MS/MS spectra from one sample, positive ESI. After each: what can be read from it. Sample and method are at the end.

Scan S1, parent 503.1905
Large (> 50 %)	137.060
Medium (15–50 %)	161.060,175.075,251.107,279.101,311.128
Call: The ion is C26H31O10+. (p = 1.00).
Fragment ions: 311.128 C19H19O4+ | 279.101 C18H15O3+ | 251.107 C17H15O2+ | 175.075 C11H11O2+ | 161.060 C10H9O2+ | 137.060 C8H9O2+

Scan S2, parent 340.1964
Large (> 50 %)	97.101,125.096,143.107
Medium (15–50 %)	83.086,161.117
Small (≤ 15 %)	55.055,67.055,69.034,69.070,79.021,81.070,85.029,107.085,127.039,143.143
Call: The ion is C14H30NO8+. Likely class: Fatty Acyls. (p = 1.00).
Fragment ions: 161.117 C8H17O3+ | 143.107 C8H15O2+ | 125.096 C8H13O+ | 107.085 C8H11+ | 97.101 C7H13+ | 85.029 C4H5O2+ | 83.086 C6H11+ | 69.034 C4H5O+ | 55.055 C4H7+

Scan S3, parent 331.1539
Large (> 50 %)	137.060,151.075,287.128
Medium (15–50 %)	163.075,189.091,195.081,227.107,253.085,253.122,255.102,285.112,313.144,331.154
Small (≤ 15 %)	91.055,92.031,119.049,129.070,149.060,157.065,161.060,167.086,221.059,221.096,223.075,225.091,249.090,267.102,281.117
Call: The ion is C19H23O5+. (p = 1.00).
Fragment ions: 331.154 C19H23O5+ precursor | 313.144 C19H21O4+ (loss of H2O) | 287.128 C17H19O4+ (loss of C2H4O) | 285.112 C17H17O4+ (loss of C2H6O) | 281.117 C18H17O3+ (loss of CH6O2) | 267.102 C17H15O3+ (loss of C2H8O2) | 255.102 C16H15O3+ (loss of C3H8O2) | 253.122 C17H17O2+ (loss of C2H6O3) | 253.085 C16H13O3+ (loss of C3H10O2) | 227.107 C15H15O2+ | 225.091 C15H13O2+ | 221.096 C16H13O+ | 195.081 C14H11O+ | 189.091 C12H13O2+ | 167.086 C13H11+ | 163.075 C10H11O2+ | 161.060 C10H9O2+ | 157.065 C11H9O+ | 151.075 C9H11O2+ | 149.060 C9H9O2+ | 137.060 C8H9O2+ | 129.070 C10H9+ | 119.049 C8H7O+ | 91.055 C7H7+

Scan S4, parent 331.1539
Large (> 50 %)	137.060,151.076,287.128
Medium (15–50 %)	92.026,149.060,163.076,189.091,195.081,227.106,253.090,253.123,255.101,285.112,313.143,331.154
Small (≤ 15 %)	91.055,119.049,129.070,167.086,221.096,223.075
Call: The ion is C19H23O5+. (p = 1.00).
Fragment ions: 331.154 C19H23O5+ precursor | 313.143 C19H21O4+ (loss of H2O) | 287.128 C17H19O4+ (loss of C2H4O) | 285.112 C17H17O4+ (loss of C2H6O) | 255.101 C16H15O3+ (loss of C3H8O2) | 253.123 C17H17O2+ (loss of C2H6O3) | 227.106 C15H15O2+ | 221.096 C16H13O+ | 195.081 C14H11O+ | 189.091 C12H13O2+ | 167.086 C13H11+ | 163.076 C10H11O2+ | 151.076 C9H11O2+ | 149.060 C9H9O2+ | 137.060 C8H9O2+ | 129.070 C10H9+ | 119.049 C8H7O+ | 92.026 C6H4O+• | 91.055 C7H7+

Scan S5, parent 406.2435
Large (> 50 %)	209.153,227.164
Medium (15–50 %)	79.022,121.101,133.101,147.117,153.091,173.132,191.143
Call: Likely formula C19H32O8 ([M+NH4]+, ion C19H36NO8+). (p = 0.94).
Fragment ions: 227.164 C13H23O3+ | 209.153 C13H21O2+ | 191.143 C13H19O+ | 173.132 C13H17+ | 153.091 C9H13O2+ | 147.117 C11H15+ | 133.101 C10H13+ | 121.101 C9H13+

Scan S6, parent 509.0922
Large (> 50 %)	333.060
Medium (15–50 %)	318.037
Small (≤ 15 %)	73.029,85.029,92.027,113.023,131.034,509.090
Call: The ion is C22H21O14+. Likely class: Flavonoids. (p = 1.00).
Fragment ions: 509.090 C22H21O14+ precursor | 333.060 C16H13O8+ | 318.037 C15H10O8+• | 85.029 C4H5O2+

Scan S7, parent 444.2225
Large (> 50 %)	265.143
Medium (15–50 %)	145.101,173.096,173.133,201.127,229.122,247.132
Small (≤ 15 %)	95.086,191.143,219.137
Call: Likely formula C21H30O9 ([M+NH4]+, ion C21H34NO9+). Likely class: Prenol lipids. (p = 0.98).
Fragment ions: 265.143 C15H21O4+ | 247.132 C15H19O3+ | 229.122 C15H17O2+ | 219.137 C14H19O2+ | 201.127 C14H17O+ | 191.143 C13H19O+ | 173.133 C13H17+ | 173.096 C12H13O+ | 145.101 C11H13+ | 95.086 C7H11+

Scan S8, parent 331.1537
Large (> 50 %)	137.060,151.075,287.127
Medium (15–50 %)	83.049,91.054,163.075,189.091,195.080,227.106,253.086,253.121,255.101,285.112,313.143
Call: The ion is C19H23O5+. (p = 1.00).
Fragment ions: 313.143 C19H21O4+ (loss of H2O) | 287.127 C17H19O4+ (loss of C2H4O) | 285.112 C17H17O4+ (loss of C2H6O) | 255.101 C16H15O3+ (loss of C3H8O2) | 253.086 C16H13O3+ (loss of C3H10O2) | 227.106 C15H15O2+ | 195.080 C14H11O+ | 189.091 C12H13O2+ | 163.075 C10H11O2+ | 151.075 C9H11O2+ | 137.060 C8H9O2+ | 91.054 C7H7+ | 83.049 C5H7O+

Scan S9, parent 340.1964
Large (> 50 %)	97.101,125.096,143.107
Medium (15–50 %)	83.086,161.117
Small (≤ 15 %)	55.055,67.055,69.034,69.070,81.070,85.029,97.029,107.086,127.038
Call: The ion is C14H30NO8+. Likely class: Fatty Acyls. (p = 1.00).
Fragment ions: 161.117 C8H17O3+ | 143.107 C8H15O2+ | 125.096 C8H13O+ | 107.086 C8H11+ | 97.101 C7H13+ | 85.029 C4H5O2+ | 83.086 C6H11+ | 81.070 C6H9+ | 69.034 C4H5O+ | 67.055 C5H7+ | 55.055 C4H7+

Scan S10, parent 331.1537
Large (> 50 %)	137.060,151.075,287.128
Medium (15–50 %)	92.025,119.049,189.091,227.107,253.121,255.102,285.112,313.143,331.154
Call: The ion is C19H23O5+. (p = 1.00).
Fragment ions: 331.154 C19H23O5+ precursor | 313.143 C19H21O4+ (loss of H2O) | 287.128 C17H19O4+ (loss of C2H4O) | 285.112 C17H17O4+ (loss of C2H6O) | 255.102 C16H15O3+ (loss of C3H8O2) | 253.121 C17H17O2+ (loss of C2H6O3) | 227.107 C15H15O2+ | 189.091 C12H13O2+ | 151.075 C9H11O2+ | 137.060 C8H9O2+ | 119.049 C8H7O+ | 92.025 C6H4O+•

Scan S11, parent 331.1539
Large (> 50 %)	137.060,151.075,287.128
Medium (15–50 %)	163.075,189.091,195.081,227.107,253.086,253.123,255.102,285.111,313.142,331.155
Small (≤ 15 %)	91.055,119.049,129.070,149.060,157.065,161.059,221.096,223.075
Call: The ion is C19H23O5+. (p = 1.00).
Fragment ions: 331.155 C19H23O5+ precursor | 287.128 C17H19O4+ (loss of C2H4O) | 285.111 C17H17O4+ (loss of C2H6O) | 255.102 C16H15O3+ (loss of C3H8O2) | 253.123 C17H17O2+ (loss of C2H6O3) | 253.086 C16H13O3+ (loss of C3H10O2) | 227.107 C15H15O2+ | 221.096 C16H13O+ | 195.081 C14H11O+ | 189.091 C12H13O2+ | 163.075 C10H11O2+ | 161.059 C10H9O2+ | 157.065 C11H9O+ | 151.075 C9H11O2+ | 149.060 C9H9O2+ | 137.060 C8H9O2+ | 129.070 C10H9+ | 119.049 C8H7O+ | 91.055 C7H7+

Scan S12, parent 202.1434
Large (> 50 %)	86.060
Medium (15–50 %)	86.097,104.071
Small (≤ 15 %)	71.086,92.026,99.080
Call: The ion is C10H20NO3+. Likely class: Carboxylic acids and derivatives. (p = 1.00).
Fragment ions: 104.071 C4H10NO2+ (loss of C6H10O) | 99.080 C6H11O+ | 86.097 C5H12N+ | 86.060 C4H8NO+ | 71.086 C5H11+

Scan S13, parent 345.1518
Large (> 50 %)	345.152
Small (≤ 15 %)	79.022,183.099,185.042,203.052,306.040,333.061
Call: Likely formula C14H26O8 ([M+Na]+, ion C14H26NaO8+). Likely class: Fatty Acyls. Another ion of the same compound would help confirm this. (p = 0.92).
Fragment ions: 345.152 C14H26NaO8+ precursor | 203.052 C6H12NaO6+ | 185.042 C6H10NaO5+ | 183.099 C8H16NaO3+

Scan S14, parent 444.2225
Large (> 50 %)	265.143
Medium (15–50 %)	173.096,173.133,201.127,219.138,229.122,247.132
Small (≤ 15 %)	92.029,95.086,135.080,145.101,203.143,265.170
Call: Likely formula C21H30O9 ([M+NH4]+, ion C21H34NO9+). Likely class: Prenol lipids. (p = 0.97).
Fragment ions: 265.143 C15H21O4+ | 229.122 C15H17O2+ | 219.138 C14H19O2+ | 203.143 C14H19O+ | 201.127 C14H17O+ | 173.133 C13H17+ | 173.096 C12H13O+ | 145.101 C11H13+ | 135.080 C9H11O+ | 95.086 C7H11+

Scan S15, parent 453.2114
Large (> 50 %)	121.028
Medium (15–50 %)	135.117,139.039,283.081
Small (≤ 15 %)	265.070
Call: Tentative composition C23H33O9+. (p = 0.71).
Fragment ions: 283.081 C13H15O7+ | 265.070 C13H13O6+ | 139.039 C7H7O3+ | 135.117 C10H15+ | 121.028 C7H5O2+

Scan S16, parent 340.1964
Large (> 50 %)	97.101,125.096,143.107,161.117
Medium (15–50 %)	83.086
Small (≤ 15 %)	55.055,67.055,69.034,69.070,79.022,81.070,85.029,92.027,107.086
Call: The ion is C14H30NO8+. Likely class: Fatty Acyls. (p = 1.00).
Fragment ions: 161.117 C8H17O3+ | 143.107 C8H15O2+ | 125.096 C8H13O+ | 107.086 C8H11+ | 97.101 C7H13+ | 85.029 C4H5O2+ | 83.086 C6H11+ | 81.070 C6H9+ | 69.070 C5H9+ | 69.034 C4H5O+ | 55.055 C4H7+

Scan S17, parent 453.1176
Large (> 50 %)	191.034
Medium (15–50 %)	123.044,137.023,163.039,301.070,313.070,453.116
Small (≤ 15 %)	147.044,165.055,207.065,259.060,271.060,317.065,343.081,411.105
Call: The ion is C24H21O9+. Likely class: Flavonoids. (p = 1.00).
Fragment ions: 453.116 C24H21O9+ precursor | 343.081 C18H15O7+ | 317.065 C16H13O7+ | 301.070 C16H13O6+ | 271.060 C15H11O5+ | 259.060 C14H11O5+ | 207.065 C11H11O4+ | 191.034 C10H7O4+ | 165.055 C9H9O3+ | 163.039 C9H7O3+ | 147.044 C9H7O2+ | 137.023 C7H5O3+ | 123.044 C7H7O2+

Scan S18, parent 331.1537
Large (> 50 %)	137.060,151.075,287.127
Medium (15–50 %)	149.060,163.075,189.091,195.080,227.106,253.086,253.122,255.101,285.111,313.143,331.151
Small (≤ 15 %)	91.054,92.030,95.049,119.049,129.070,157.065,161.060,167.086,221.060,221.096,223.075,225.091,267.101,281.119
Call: The ion is C19H23O5+. (p = 1.00).
Fragment ions: 331.151 C19H23O5+ precursor | 313.143 C19H21O4+ (loss of H2O) | 287.127 C17H19O4+ (loss of C2H4O) | 267.101 C17H15O3+ (loss of C2H8O2) | 255.101 C16H15O3+ (loss of C3H8O2) | 253.122 C17H17O2+ (loss of C2H6O3) | 253.086 C16H13O3+ (loss of C3H10O2) | 227.106 C15H15O2+ | 225.091 C15H13O2+ | 221.096 C16H13O+ | 195.080 C14H11O+ | 189.091 C12H13O2+ | 167.086 C13H11+ | 163.075 C10H11O2+ | 161.060 C10H9O2+ | 157.065 C11H9O+ | 151.075 C9H11O2+ | 149.060 C9H9O2+ | 137.060 C8H9O2+ | 129.070 C10H9+ | 119.049 C8H7O+ | 95.049 C6H7O+ | 91.054 C7H7+

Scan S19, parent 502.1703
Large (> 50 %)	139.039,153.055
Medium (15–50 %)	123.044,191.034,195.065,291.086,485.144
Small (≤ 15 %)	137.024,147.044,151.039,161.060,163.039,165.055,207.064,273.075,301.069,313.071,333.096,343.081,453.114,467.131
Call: The ion is C25H28NO10+. Likely class: Flavonoids. (p = 1.00).
Fragment ions: 485.144 C25H25O10+ (loss of NH3) | 333.096 C17H17O7+ | 291.086 C15H15O6+ | 273.075 C15H13O5+ | 207.064 C11H11O4+ | 195.065 C10H11O4+ | 191.034 C10H7O4+ | 165.055 C9H9O3+ | 163.039 C9H7O3+ | 153.055 C8H9O3+ | 147.044 C9H7O2+ | 139.039 C7H7O3+ | 123.044 C7H7O2+

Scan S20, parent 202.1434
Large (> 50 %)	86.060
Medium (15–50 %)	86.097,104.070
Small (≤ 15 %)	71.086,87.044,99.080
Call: The ion is C10H20NO3+. Likely class: Carboxylic acids and derivatives. (p = 1.00).
Fragment ions: 104.070 C4H10NO2+ (loss of C6H10O) | 99.080 C6H11O+ | 87.044 C4H7O2+ | 86.097 C5H12N+ | 86.060 C4H8NO+ | 71.086 C5H11+
